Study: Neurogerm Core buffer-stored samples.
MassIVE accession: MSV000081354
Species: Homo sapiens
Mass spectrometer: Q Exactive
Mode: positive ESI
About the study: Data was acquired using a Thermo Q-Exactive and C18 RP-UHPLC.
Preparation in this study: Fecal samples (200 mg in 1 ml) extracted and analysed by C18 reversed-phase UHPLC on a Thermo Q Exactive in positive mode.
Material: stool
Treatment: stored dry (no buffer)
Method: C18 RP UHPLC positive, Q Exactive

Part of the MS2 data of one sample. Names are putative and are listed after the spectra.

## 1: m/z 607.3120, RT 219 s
strong (>30%): 359.1601 [C19H23N2O5+]
medium (5-30%): 180.1018 [C10H14NO2+] 331.1645 [C18H23N2O4+] 358.1522 [C19H22N2O5+•] 360.1635 464.2179 [C26H30N3O5+] 465.2246 482.2284 [C26H32N3O6+] 483.2347
weak (<5%): 299.1381 [C17H19N2O3+] 330.1568 348.2069 [C22H26N3O+] 589.3023 [C33H41N4O6+ (H2O lost)]
## 2: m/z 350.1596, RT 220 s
strong (>30%): 133.0647 [C9H9O+] 133.1010 [C10H13+] 165.0546 [C9H9O3+] 180.1017 [C10H14NO2+] 224.0920 [C11H14NO4+] 224.1273 [C12H18NO3+] 226.0531
medium (5-30%): 105.0697 [C8H9+] 123.0439 [C7H7O2+] 134.1046 151.0753 [C9H11O2+] 162.0912 [C10H12NO+] 164.0704 [C9H10NO2+] 181.1052 206.0808 [C11H12NO3+] 225.0954 225.1305 232.1202 233.1282 291.1335
weak (<5%): 134.0681
## 3: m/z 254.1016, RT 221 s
strong (>30%): 166.0862 [C9H12NO2+ (C3H4O3 lost)] 208.0968 [C11H14NO3+ (CH2O2 lost)] 254.1019 [C12H16NO5+ (precursor)]
medium (5-30%): 69.0703 [C5H9+] 81.0701 [C6H9+] 95.0855 [C7H11+] 109.1010 [C8H13+] 119.0850 [C9H11+] 121.0649 [C8H9O+] 124.0761 [C7H10NO+] 147.1172 [C11H15+] 192.1016 [C11H14NO2+ (CH2O3 lost)] 201.1268 219.1377 235.1690 236.1736
weak (<5%): 79.0550 [C6H7+] 93.0697 [C7H9+] 105.0692 [C8H9+] 111.0442 [C6H7O2+] 123.0810 [C8H11O+] 126.0919 [C7H12NO+] 133.1015 [C10H13+] 135.1161 [C10H15+] 136.0761 [C8H10NO+] 175.1110 210.1125 [C11H16NO3+ (CO2 lost)] 227.0704
## 4: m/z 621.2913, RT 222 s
strong (>30%): 140.0705 [C7H10NO2+] 148.0755 [C9H10NO+] 164.0705 [C9H10NO2+] 166.0861 [C9H12NO2+] 287.1383 [C16H19N2O3+] 297.1234 [C17H17N2O3+] 311.1381 [C18H19N2O3+] 312.1445 [C15H22NO6+] 313.1531 [C18H21N2O3+] 337.1172 [C19H17N2O4+] 339.1337 [C19H19N2O4+] 452.2173 [C25H30N3O5+] 462.2023 [C26H28N3O5+]
medium (5-30%): 86.0962 [C5H12N+] 122.0602 [C7H8NO+] 124.0757 [C7H10NO+] 146.0600 [C9H8NO+] 180.1019 [C10H14NO2+] 273.1595 [C16H21N2O2+] 291.1696 [C16H23N2O3+] 298.1293 309.1229 [C18H17N2O3+] 314.1598 [C15H24NO6+] 338.1244 [C16H20NO7+] 343.1650 [C19H23N2O4+] 453.2224 478.1967 [C26H28N3O6+] 603.2811 [C33H39N4O7+ (H2O lost)]
## 5: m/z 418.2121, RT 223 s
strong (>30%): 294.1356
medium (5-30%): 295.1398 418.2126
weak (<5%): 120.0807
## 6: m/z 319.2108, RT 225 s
strong (>30%): 67.0545 [C5H7+] 81.0700 [C6H9+] 95.0854 [C7H11+] 109.1011 [C8H13+] 121.1011 [C9H13+] 135.1167 [C10H15+] 139.0753 [C8H11O2+] 145.1012 [C11H13+] 149.0961 [C10H13O+] 201.1636 [C15H21+] 219.1743 [C15H23O+] 229.1584 [C16H21O+ (H10O5 lost)] 237.1848 [C15H25O2+ (CH6O4 lost)] 247.1688 [C16H23O2+ (H8O4 lost)] 265.1794 [C16H25O3+ (3 H2O lost)] 283.1898 [C16H27O4+ (2 H2O lost)]
medium (5-30%): 83.0856 [C6H11+] 107.0854 [C8H11+] 119.0855 [C9H11+] 123.1167 [C9H15+] 131.0854 [C10H11+] 133.1011 [C10H13+] 135.0804 [C9H11O+] 137.0960 [C9H13O+] 153.0909 [C9H13O2+] 163.1117 [C11H15O+] 211.1481 301.1540
## 7: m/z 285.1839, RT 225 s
strong (>30%): 239.1794 [C18H23+ (CH2O2 lost)] 285.1843 [C19H25O2+ (precursor)]
medium (5-30%): 67.0545 [C5H7+] 69.0702 [C5H9+] 81.0700 [C6H9+] 91.0540 [C7H7+] 93.0698 [C7H9+] 95.0855 [C7H11+] 105.0698 [C8H9+] 107.0855 [C8H11+] 109.1012 [C8H13+] 119.0854 [C9H11+] 121.1011 [C9H13+] 131.0855 [C10H11+] 133.1012 [C10H13+] 143.0856 [C11H11+] 145.1011 [C11H13+] 157.1013 [C12H13+] 159.1169 [C12H15+] 169.1012 [C13H13+] 177.0910 [C11H13O2+] 183.1169 [C14H15+] 191.1064 [C12H15O2+ (C7H10 lost)] 197.1324 [C15H17+ (C4H8O2 lost)] 203.1063 [C13H15O2+ (C6H10 lost)] 211.1480 [C16H19+ (C3H6O2 lost)] 229.1222 [C15H17O2+ (C4H8 lost)] 267.1737 [C19H23O+ (H2O lost)]
## 8: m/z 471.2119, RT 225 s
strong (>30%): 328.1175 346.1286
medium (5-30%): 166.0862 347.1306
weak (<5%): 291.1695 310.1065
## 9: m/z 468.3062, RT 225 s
strong (>30%): 110.0712 [C5H8N3+] 156.0768 [C6H10N3O2+] 468.3066 [C24H42N3O6+ (precursor)]
medium (5-30%): 95.0603 [C5H7N2+] 109.1012 [C8H13+] 422.3011 [C23H40N3O4+ (CH2O2 lost)]
weak (<5%): 67.0545 [C5H7+] 81.0700 [C6H9+] 93.0699 [C7H9+] 95.0855 [C7H11+] 97.1011 [C7H13+] 112.0869 [C5H10N3+] 125.0960 [C8H13O+] 277.2155 [C18H29O2+] 345.1443
## 10: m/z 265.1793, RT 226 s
strong (>30%): 67.0545 [C5H7+] 81.0699 [C6H9+] 95.0855 [C7H11+] 109.1012 [C8H13+] 121.1013 [C9H13+] 139.0753 [C8H11O2+] 145.1013 [C11H13+] 149.0961 [C10H13O+] 153.0909 [C9H13O2+] 247.1689 [C16H23O2+ (H2O lost)] 265.1793 [C16H25O3+ (precursor)]
medium (5-30%): 55.0547 [C4H7+] 79.0543 [C6H7+] 91.0541 [C7H7+] 93.0697 [C7H9+] 107.0856 [C8H11+] 119.0854 [C9H11+] 120.0809 121.0646 [C8H9O+] 131.0852 [C10H11+] 133.1015 [C10H13+] 135.0804 [C9H11O+] 135.1168 [C10H15+] 201.1640 [C15H21+ (CH2O2 + H2O lost)] 211.1477 [C16H19+ (3 H2O lost)] 219.1747 [C15H23O+ (CH2O2 lost)] 223.0974 229.1583 [C16H21O+ (2 H2O lost)]
## 11: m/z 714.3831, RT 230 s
strong (>30%): 70.0654 [C4H8N+] 169.1334 [C9H17N2O+] 197.1282 [C10H17N2O2+]
medium (5-30%): 72.0809 [C4H10N+] 115.0866 [C5H11N2O+] 126.0912 [C7H12NO+] 136.0757 [C8H10NO+] 180.1013 [C10H14NO2+] 181.0966 [C9H13N2O2+] 221.0919 [C11H13N2O3+] 238.1185 [C11H16N3O3+] 360.1913 518.2620
weak (<5%): 170.1374 294.1800 500.2518
## 12: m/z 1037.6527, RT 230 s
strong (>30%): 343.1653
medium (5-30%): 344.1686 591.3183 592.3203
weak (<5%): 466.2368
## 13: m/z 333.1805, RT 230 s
strong (>30%): 257.1646 [C16H21N2O+ (C2H4O3 lost)] 333.1804 [C18H25N2O4+ (precursor)]
medium (5-30%): 120.0807 [C8H10N+] 149.0597 [C9H9O2+] 162.0912 [C10H12NO+] 243.1490 [C15H19N2O+ (C3H6O3 lost)] 245.1282 [C14H17N2O2+ (C4H8O2 lost)] 258.1678 260.1513 301.1538 [C17H21N2O3+ (CH4O lost)] 302.1609 [C17H22N2O3+•]
weak (<5%): 227.1176 [C14H15N2O+] 228.1249 241.1333 [C15H17N2O+ (C3H8O3 lost)]
## 14: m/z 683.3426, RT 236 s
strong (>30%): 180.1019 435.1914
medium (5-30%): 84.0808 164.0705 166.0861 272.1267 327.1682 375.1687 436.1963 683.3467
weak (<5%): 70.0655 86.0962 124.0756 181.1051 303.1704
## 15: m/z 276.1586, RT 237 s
strong (>30%): 276.1588 [C16H22NO3+ (precursor)]
medium (5-30%): 86.0964 [C5H12N+] 112.0756 [C6H10NO+] 123.0439 [C7H7O2+] 138.0912 [C8H12NO+] 154.1226 [C9H16NO+]
weak (<5%): 69.0701 [C5H9+] 84.0808 [C5H10N+] 128.1068 [C7H14NO+] 149.0596 [C9H9O2+] 153.1147 191.0702 [C11H11O3+ (C5H11N lost)]
## 16: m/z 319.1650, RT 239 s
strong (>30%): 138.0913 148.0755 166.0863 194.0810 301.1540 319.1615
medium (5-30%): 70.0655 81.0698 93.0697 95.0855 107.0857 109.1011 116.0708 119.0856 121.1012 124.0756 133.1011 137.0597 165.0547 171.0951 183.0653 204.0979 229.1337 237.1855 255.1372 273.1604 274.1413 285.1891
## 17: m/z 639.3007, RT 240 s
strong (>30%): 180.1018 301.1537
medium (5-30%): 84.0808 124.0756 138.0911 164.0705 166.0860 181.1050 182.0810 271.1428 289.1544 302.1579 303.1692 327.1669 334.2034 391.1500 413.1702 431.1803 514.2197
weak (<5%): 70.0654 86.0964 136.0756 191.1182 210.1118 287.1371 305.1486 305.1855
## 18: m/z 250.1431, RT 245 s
strong (>30%): 86.0965 [C5H12N+] 91.0542 [C7H7+] 120.0807 [C8H10N+] 166.0862 [C9H12NO2+ (C5H8O lost)] 204.1382 [C13H18NO+ (CH2O2 lost)]
medium (5-30%): 57.0703 [C4H9+] 69.0702 85.0647 [C5H9O+] 132.1019 [C6H14NO2+] 153.1271 232.1453
weak (<5%): 135.1163 148.0754 154.1304 250.1454 [C14H20NO3+ (precursor)]
## 19: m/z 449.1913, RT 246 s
strong (>30%): 302.1612 [C14H24NO6+] 371.1600 [C20H23N2O5+ (C2H6O3 lost)] 431.1813 [C22H27N2O7+ (H2O lost)] 449.1925 [C22H29N2O8+ (precursor)]
medium (5-30%): 95.0854 [C7H11+] 124.0758 [C7H10NO+] 166.0863 [C9H12NO2+] 180.1019 [C10H14NO2+] 243.1488 [C15H19N2O+] 287.1382 [C16H19N2O3+] 301.1542 [C17H21N2O3+] 303.1687 [C17H23N2O3+] 313.1516 [C15H23NO6+•] 323.1608 [C16H23N2O5+] 324.1458 [C16H22NO6+] 324.6506 325.1525 [C16H23NO6+•] 327.1680 [C16H25NO6+•] 327.1957 [C21H27O3+] 343.1647 [C19H23N2O4+] 353.1496 [C20H21N2O4+ (C2H8O4 lost)] 387.1920 [C21H27N2O5+ (CH2O3 lost)] 389.1703 [C20H25N2O6+ (C2H4O2 lost)] 403.1839 413.1725 [C22H25N2O6+ (2 H2O lost)] 430.3318 431.3378 432.1855
## 20: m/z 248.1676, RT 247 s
strong (>30%): 135.1167 [C10H15+] 153.1272 [C10H17O+ (C2H9NOS lost)] 231.1409 [C12H23O2S+ (NH3 lost)]
medium (5-30%): 57.0703 [C4H9+] 61.0111 [C2H5S+] 69.0701 [C5H9+] 81.0699 [C6H9+] 93.0698 [C7H9+] 95.0854 [C7H11+] 97.0648 [C6H9O+] 107.0853 [C8H11+] 109.1009 [C8H13+] 119.0857 [C9H11+] 124.0866 171.1378 [C10H19O2+ (C2H7NS lost)] 232.1450 248.1688 [C12H26NO2S+ (precursor)]
weak (<5%): 57.0339 [C3H5O+] 105.0697 [C8H9+] 143.0878 187.1470 190.0857 236.2145
## 21: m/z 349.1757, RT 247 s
strong (>30%): 257.1281 [C15H17N2O2+ (C3H8O3 lost)] 285.1227 [C16H17N2O3+ (C2H8O2 lost)] 317.1491 [C17H21N2O4+ (CH4O lost)]
medium (5-30%): 229.1335 [C14H17N2O+] 243.1125 [C14H15N2O2+] 258.1314 286.1260
weak (<5%): 318.1523
## 22: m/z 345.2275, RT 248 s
strong (>30%): 81.0699 [C6H9+] 93.0698 [C7H9+] 97.1011 [C7H13+] 121.1011 [C9H13+] 125.0960 [C8H13O+] 139.1116 [C9H15O+] 203.1275 [C10H19O4+] 211.1325 [C12H19O3+] 273.1843 [C18H25O2+ (H8O4 lost)] 291.1947 [C18H27O3+ (3 H2O lost)]
medium (5-30%): 67.0545 [C5H7+] 69.0701 [C5H9+] 79.0543 [C6H7+] 83.0856 [C6H11+] 95.0855 [C7H11+] 107.0854 [C8H11+] 119.0854 [C9H11+] 123.0804 [C8H11O+] 131.0854 [C10H11+] 147.1168 [C11H15+] 149.0959 [C10H13O+] 175.1116 [C12H15O+] 185.1173 [C10H17O3+] 189.1120 [C9H17O4+] 193.1221 255.1742 [C18H23O+ (H10O5 lost)] 263.2004 [C17H27O2+ (CH6O4 lost)] 309.2053 [C18H29O4+ (2 H2O lost)]

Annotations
1 (607.3120): Likely formula C33H42N4O7 ([M+H]+, ion C33H43N4O7+). Class: Tetrapyrroles and derivatives. Estimated probability 0.93.
2 (350.1596): The ion is C18H24NO6+. Estimated probability 0.98.
3 (254.1016): Formula only (level 4): C12H15NO5, [M+H]+.
4 (621.2913): Likely formula C33H40N4O8 ([M+H]+, ion C33H41N4O8+).
5 (418.2121): Not annotated.
6 (319.2108): Likely formula C16H30O6 ([M+H]+, ion C16H31O6+). Class: Fatty Acyls.
Chance of each structure for C16H30O6 [M+H]+: 7,8-dihydroxyhexadecanedioic acid, O=C(O)CCCCCCCC(O)C(O)CCCCCC(=O)O (23%); something else (77%)
7 (285.1839): The ion is C19H25O2+.
8 (471.2119): No confident match or formula.
9 (468.3062): Likely formula C24H41N3O6 ([M+H]+, ion C24H42N3O6+). Estimated probability 0.95.
10 (265.1793): The ion is best explained as C16H25O3+. Possibly an in-source product of 6.
11 (714.3831): Likely formula C35H51N7O9 ([M+H]+, ion C35H52N7O9+). Estimated probability 0.99.
12 (1037.6527): No confident match or formula.
13 (333.1805): Likely formula C18H24N2O4 ([M+H]+, ion C18H25N2O4+).
14 (683.3426): No confident match or formula.
15 (276.1586): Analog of Piperanine (O=C(C=CCCc1ccc2c(c1)OCO2)N1CCCCC1); mass difference -12.0000, -C. That gives C16H21NO3 ([M+H]+). Treat the relationship as a lead only.
16 (319.1650): No confident match or formula.
17 (639.3007): No confident match or formula.
18 (250.1431): C14H19NO3, [M+H]+: 2-pentanamido-3-phenylpropanoic acid or an isomer (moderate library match). CCCCC(=O)NC(Cc1ccccc1)C(=O)O
19 (449.1913): Tentative composition C22H29N2O8+.
20 (248.1676): The ion is C12H26NO2S+.
21 (349.1757): Likely formula C18H24N2O5 ([M+H]+, ion C18H25N2O5+). Estimated probability 0.94.
22 (345.2275): Likely formula C18H32O6 ([M+H]+, ion C18H33O6+). Estimated probability 0.98.
Chance of each structure for C18H32O6 [M+H]+: delta14-9-PhytoF, CCC(O)C=CC(O)C1CC(O)C(CCCCCCCC(=O)O)O1 (13%); FA 18:2+4O, CCC(O)C1CC(O)C(C=CC(O)CCCCCCCC(=O)O)O1 (8%); delta10-13-PhytoF, CCC1OC(C(O)C=CC(O)CCCCCCCC(=O)O)CC1O (6%); delta14-10-PhytoF, CCC(O)C=CC1OC(C(O)CCCCCCCC(=O)O)CC1O (4%); something else (69%)
